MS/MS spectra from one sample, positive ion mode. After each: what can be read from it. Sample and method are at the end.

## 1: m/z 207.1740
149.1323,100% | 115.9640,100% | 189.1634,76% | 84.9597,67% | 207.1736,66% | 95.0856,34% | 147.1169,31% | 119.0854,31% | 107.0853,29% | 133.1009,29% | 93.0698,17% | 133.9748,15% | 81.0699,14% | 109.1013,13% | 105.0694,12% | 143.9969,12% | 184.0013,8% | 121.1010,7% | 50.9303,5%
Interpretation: The ion is C14H23O+. Estimated probability 1.00. RT 7.1 min.

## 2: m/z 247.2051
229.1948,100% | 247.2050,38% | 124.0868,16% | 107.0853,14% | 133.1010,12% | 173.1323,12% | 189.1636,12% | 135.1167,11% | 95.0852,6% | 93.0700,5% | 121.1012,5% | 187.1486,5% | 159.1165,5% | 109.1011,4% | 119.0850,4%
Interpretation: The ion is C17H27O+. Estimated probability 1.00. RT 7.1 min.
Chance of each structure for C17H26O [M+H]+: CC(=O)CC1(C)C2CC3(CC=C2C)C(C)CCC13 (0.13); CCC=CCC=CCC=CCC=CCCC(C)=O (in silico) (0.03); something else (0.84)

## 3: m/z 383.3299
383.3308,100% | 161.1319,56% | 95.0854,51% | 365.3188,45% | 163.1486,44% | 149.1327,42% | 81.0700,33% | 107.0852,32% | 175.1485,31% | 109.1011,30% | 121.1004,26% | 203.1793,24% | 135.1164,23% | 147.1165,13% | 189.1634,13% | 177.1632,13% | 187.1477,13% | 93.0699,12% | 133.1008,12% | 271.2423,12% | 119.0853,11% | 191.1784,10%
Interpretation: The ion is C27H43O+. Estimated probability 1.00. RT 7.1 min.

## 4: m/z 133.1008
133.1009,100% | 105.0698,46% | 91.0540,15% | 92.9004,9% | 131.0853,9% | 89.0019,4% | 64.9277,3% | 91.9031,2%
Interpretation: The ion is C10H13+. Estimated probability 1.00. RT 7.1 min.

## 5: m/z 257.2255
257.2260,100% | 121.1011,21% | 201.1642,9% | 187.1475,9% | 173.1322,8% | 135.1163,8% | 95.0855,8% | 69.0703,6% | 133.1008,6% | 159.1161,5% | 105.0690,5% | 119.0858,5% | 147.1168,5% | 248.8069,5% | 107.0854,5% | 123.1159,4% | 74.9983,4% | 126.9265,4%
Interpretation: The ion is C19H29+. Estimated probability 0.99. RT 7.1 min.

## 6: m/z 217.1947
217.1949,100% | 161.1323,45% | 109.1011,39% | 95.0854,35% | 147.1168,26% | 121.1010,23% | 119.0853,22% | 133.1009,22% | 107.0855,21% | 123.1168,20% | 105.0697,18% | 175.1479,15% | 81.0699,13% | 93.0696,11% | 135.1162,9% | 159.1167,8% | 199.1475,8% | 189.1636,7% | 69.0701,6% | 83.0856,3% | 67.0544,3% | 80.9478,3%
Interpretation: The ion is C16H25+. Estimated probability 1.00. RT 7.1 min.

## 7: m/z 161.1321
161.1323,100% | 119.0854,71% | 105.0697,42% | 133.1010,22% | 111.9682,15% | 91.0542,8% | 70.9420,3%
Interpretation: The ion is C12H17+. Estimated probability 1.00. RT 7.1 min.

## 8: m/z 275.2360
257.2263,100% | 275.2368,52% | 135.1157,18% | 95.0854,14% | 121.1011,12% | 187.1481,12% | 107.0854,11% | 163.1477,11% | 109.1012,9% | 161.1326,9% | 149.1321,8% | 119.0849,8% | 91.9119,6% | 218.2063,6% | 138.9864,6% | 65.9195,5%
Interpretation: The ion is C19H31O+. Estimated probability 1.00. RT 7.1 min.
Chance of each structure for C19H30O [M+H]+: Androstenol, CC12C=CCC1C1CCC3CC(O)CCC3(C)C1CC2 (0.23); C=C1CCCC2(C)C1CCC13CCC(CC12)C(C)(O)C3 (0.04); something else (0.73)

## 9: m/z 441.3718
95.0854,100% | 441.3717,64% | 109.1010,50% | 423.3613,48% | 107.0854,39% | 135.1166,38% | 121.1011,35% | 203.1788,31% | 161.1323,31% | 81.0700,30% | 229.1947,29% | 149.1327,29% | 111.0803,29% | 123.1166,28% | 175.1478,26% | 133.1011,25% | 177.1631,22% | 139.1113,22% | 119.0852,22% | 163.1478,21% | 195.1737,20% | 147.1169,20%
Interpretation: The ion is C30H49O2+. Estimated probability 1.00. RT 7.2 min.

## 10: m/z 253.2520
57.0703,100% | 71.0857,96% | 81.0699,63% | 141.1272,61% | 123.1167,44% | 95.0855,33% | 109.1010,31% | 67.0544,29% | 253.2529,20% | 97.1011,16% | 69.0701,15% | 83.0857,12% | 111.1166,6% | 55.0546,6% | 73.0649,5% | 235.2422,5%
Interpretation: Peaks explained: 141.1272 C9H17O+, 123.1167 C9H15+, 95.0855 C7H11+, 81.0699 C6H9+, 71.0857 C5H11+, 57.0703 C4H9+. The ion is C17H33O+. Likely class: Fatty Acyls. Estimated probability 1.00. RT 7.2 min.

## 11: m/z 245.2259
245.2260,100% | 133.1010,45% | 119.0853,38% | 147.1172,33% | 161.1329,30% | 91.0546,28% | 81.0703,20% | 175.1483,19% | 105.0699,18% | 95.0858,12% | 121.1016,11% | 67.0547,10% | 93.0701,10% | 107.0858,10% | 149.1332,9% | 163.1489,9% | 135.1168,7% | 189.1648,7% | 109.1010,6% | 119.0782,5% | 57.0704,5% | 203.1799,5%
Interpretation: The ion is C18H29+. Estimated probability 1.00. RT 7.2 min.

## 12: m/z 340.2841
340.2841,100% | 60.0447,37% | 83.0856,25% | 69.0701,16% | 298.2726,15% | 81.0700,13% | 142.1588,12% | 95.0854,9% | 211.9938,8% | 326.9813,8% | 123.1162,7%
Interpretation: Peaks explained: 83.0856 C6H11+, 69.0701 C5H9+, 60.0447 C2H6NO+. The ion is C20H38NO3+. Estimated probability 1.00. RT 7.2 min.

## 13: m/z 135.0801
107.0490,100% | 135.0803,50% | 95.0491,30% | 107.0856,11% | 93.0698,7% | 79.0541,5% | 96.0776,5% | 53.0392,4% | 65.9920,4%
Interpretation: Fragment formulas: 107.0490 C7H7O+, 95.0491 C6H7O+. The ion is C9H11O+. Likely class: Phenol ethers. Estimated probability 1.00. RT 7.4 min.

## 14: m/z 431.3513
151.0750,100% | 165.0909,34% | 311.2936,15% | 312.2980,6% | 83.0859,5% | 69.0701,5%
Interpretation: The ion is C28H47O3+. Estimated probability 0.92. RT 7.5 min.

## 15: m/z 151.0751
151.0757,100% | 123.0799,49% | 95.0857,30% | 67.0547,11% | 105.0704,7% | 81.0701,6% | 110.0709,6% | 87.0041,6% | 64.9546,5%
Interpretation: The ion is C9H11O2+. Estimated probability 1.00. RT 7.6 min.

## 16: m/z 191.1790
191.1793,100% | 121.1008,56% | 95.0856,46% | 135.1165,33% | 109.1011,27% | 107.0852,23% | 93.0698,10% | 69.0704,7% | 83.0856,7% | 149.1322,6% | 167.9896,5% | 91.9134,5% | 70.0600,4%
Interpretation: The ion is C14H23+. Estimated probability 1.00. RT 7.7 min.

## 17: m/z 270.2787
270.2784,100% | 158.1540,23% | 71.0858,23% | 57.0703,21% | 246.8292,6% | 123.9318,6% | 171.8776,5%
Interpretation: C17H36NO+; most likely C17H35NO as [M+H]+. No structure assigned. Estimated probability 0.96. RT 7.9 min.
Chance of each structure for C17H35NO [M+H]+: N,N-bis(2-ethylhexyl)formamide, CCCCC(CC)CN(C=O)CC(CC)CCCC (0.28); N,N-dioctylformamide, CCCCCCCCN(C=O)CCCCCCCC (0.06); N-octylnonanamide, CCCCCCCCNC(=O)CCCCCCCC (0.04); something else (0.62)

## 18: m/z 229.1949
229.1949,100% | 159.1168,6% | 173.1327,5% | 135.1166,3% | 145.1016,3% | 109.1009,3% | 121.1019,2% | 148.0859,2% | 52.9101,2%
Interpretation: The ion is C17H25+. Estimated probability 0.94. RT 8.0 min.
Chance of each structure: Acetylcedrene, CC(=O)C1=C(C)C2CC3(C1)C(C)CCC3C2(C)C as [M+H-H2O]+ (0.11); 1,8,8-trimethyl-2,3,4,5,6,7-hexahydro-1H-phenanthrene, CC1CCCc2c1ccc1c2CCCC1(C)C as [M+H]+ (0.05); something else (0.84)

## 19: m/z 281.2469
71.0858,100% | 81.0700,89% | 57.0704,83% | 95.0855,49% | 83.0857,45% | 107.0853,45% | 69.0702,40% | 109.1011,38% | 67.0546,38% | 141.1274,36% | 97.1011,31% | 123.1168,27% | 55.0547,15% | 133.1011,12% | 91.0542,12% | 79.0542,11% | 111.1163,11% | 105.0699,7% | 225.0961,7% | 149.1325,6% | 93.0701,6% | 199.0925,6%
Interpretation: Fragments: 107.0853 C8H11+, 95.0855 C7H11+, 83.0857 C6H11+, 81.0700 C6H9+, 71.0858 C5H11+, 57.0704 C4H9+. The ion is C18H33O2+. Estimated probability 1.00. RT 8.2 min.

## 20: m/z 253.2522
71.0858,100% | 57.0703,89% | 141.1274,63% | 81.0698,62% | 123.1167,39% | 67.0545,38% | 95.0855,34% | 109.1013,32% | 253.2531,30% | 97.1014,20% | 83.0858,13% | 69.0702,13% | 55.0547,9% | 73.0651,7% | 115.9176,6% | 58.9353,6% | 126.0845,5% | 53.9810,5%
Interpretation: The ion is C17H33O+. Estimated probability 1.00. RT 8.2 min.

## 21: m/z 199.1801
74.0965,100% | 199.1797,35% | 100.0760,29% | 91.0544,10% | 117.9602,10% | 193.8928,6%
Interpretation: Assigned ions: 100.0760 C5H10NO+, 91.0544 C7H7+, 74.0965 C4H12N+. C11H23N2O+; most likely C11H22N2O as [M+H]+. No structure assigned. Estimated probability 0.98. RT 8.7 min.
Chance of each structure for C11H22N2O [M+H]+: 3-cyclohexyl-1,1-diethylurea, CCN(CC)C(=O)NC1CCCCC1 (0.27); something else (0.73)

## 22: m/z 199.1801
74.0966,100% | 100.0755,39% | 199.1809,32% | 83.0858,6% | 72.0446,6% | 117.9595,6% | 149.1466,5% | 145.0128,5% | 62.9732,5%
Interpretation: C11H23N2O+; most likely C11H22N2O as [M+H]+. No structure assigned. Estimated probability 0.95. RT 9.2 min.
Chance of each structure for C11H22N2O [M+H]+: 3-cyclohexyl-1,1-diethylurea, CCN(CC)C(=O)NC1CCCCC1 (0.20); something else (0.80)

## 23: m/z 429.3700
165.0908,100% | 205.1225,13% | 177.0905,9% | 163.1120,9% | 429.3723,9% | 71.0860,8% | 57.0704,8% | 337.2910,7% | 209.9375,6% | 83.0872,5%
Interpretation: The ion is C29H49O2+. Estimated probability 0.98. RT 10.1 min.
Chance of each structure for C29H48O2 [M+H]+: Cc1c(C)c2c(c(C)c1O)CCC(C)(C=CCC(C)CCCC(C)CCCC(C)C)O2 (0.26); something else (0.74)

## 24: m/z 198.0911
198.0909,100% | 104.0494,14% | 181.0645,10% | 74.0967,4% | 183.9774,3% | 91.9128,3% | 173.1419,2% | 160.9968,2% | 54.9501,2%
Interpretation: Peaks explained: 181.0645 C13H9O+, 104.0494 C7H6N+. C13H12NO+; most likely C13H11NO as [M+H]+. No structure assigned. Estimated probability 0.94. RT 11.7 min.
Chance of each structure for C13H11NO [M+H]+: 2-(phenyliminomethyl)phenol, Oc1ccccc1C=Nc1ccccc1 (0.39); something else (0.61)

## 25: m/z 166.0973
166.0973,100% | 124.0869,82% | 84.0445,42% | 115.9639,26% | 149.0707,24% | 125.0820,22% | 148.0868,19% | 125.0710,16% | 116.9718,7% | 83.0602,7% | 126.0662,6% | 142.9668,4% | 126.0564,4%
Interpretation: The ion is C8H12N3O+. Estimated probability 1.00. RT 11.7 min.

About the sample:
Species: Mus musculus
Mass spectrometer: Q Exactive
Preparation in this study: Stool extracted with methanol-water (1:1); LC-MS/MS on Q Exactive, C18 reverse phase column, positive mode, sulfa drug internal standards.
Material: stool
Method: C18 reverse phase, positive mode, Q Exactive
Treatment: MV
Extract: methanol-water (1:1)
Latitude and longitude as deposited: 42.06 N, 87.67 W
Sleep: ad libitum
Strain: C57BL/6N
Time: pre sleep deprivation
Project: ONR Primary - Stool
